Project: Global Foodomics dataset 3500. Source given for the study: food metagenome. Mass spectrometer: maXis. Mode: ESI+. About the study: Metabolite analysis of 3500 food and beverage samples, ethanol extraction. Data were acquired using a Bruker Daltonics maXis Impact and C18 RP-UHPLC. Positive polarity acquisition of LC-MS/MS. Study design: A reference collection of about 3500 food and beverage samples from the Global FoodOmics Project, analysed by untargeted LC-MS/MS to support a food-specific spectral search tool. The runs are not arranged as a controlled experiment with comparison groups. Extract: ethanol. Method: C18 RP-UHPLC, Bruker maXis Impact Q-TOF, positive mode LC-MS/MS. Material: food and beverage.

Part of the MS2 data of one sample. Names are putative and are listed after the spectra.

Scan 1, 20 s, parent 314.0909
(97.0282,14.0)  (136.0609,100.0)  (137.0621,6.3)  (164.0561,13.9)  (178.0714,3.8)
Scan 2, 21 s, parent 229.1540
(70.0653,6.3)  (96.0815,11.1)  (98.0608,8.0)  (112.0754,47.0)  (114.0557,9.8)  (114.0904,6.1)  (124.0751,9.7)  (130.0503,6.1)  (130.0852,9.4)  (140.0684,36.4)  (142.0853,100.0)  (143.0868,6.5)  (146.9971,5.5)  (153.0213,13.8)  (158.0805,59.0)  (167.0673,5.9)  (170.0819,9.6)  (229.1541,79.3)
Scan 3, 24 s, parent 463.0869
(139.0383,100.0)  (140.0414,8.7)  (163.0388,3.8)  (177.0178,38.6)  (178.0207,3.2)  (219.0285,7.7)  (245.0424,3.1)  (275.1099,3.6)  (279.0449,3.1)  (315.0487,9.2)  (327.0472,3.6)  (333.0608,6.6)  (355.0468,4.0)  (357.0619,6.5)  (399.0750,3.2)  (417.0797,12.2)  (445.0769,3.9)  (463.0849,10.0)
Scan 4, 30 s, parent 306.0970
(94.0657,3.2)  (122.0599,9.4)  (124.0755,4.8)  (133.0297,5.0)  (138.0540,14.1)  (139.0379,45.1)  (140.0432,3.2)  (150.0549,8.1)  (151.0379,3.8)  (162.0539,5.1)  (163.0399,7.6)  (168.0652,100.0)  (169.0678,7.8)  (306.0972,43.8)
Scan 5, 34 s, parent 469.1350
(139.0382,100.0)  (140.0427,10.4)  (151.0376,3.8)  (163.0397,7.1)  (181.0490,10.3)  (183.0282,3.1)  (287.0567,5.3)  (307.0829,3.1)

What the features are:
1 (314.0909): [M+H]+, C11H15N5O4S, n1cn(C2OC(CS(C)=O)C(O)C2O)c2ncnc(N)c12, 5'-Deoxy-5'-(methylsulfinyl)adenosine [level 2].
Peak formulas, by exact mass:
97.0282: C5H5O2+
164.0561: C6H6N5O+
178.0714: C7H8N5O+
2 (229.1540): The ion is C11H21N2O3+.
Peak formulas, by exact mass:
70.0653: C4H8N+
96.0815: C6H10N+
98.0608: C5H8NO+
112.0754: C6H10NO+
114.0557: C5H8NO2+
114.0904: C6H12NO+
124.0751: C7H10NO+
130.0503: C5H8NO3+
130.0852: C6H12NO2+
142.0853: C7H12NO2+
158.0805: C7H12NO3+
170.0819: C8H12NO3+
229.1541: C11H21N2O3+ precursor
Ranked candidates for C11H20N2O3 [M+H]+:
9% CC(C)NCCC(=O)N1CCCC1C(=O)O
6% CCCNCCC(=O)N1CCCC1C(=O)O (in silico)
85% something else
3 (463.0869): The ion is C21H19O12+. (p = 0.99).
Peak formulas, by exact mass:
139.0383: C7H7O3+
177.0178: C9H5O4+
219.0285: C11H7O5+
315.0487: C16H11O7+
333.0608: C16H13O8+
355.0468: C18H11O8+
357.0619: C18H13O8+
417.0797: C20H17O10+
463.0849: C21H19O12+ precursor
4 (306.0970): C15H16NO6+; most likely C15H15NO6 as [M+H]+. No structure assigned. (p = 0.95).
Peak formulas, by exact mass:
122.0599: C7H8NO+
124.0755: C7H10NO+
138.0540: C7H8NO2+
139.0379: C7H7O3+
150.0549: C8H8NO2+
162.0539: C9H8NO2+
168.0652: C8H10NO3+
306.0972: C15H16NO6+ precursor
Ranked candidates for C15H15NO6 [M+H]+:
15% Nc1c(O)cc(C2Oc3cc(O)cc(O)c3CC2O)cc1O
4% Nc1cc(C2Oc3cc(O)cc(O)c3CC2O)cc(O)c1O (in silico)
81% something else
5 (469.1350): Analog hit: Catechin 3-O-glucose | OCC1OC(OC2Cc3c(O)cc(O)cc3OC2c2ccc(O)c(O)c2)C(O)C(O)C1O | [M+H]+ | delta +15.9949 | +O. So [M+H]+ of C21H24O12. Most simply an extra oxygen (hydroxylated or oxidized form), position undetermined. The formula is firmer than the structure.
Peak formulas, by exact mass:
139.0382: C7H7O3+
151.0376: C8H7O3+
163.0397: C9H7O3+
181.0490: C9H9O4+
307.0829: C15H15O7+
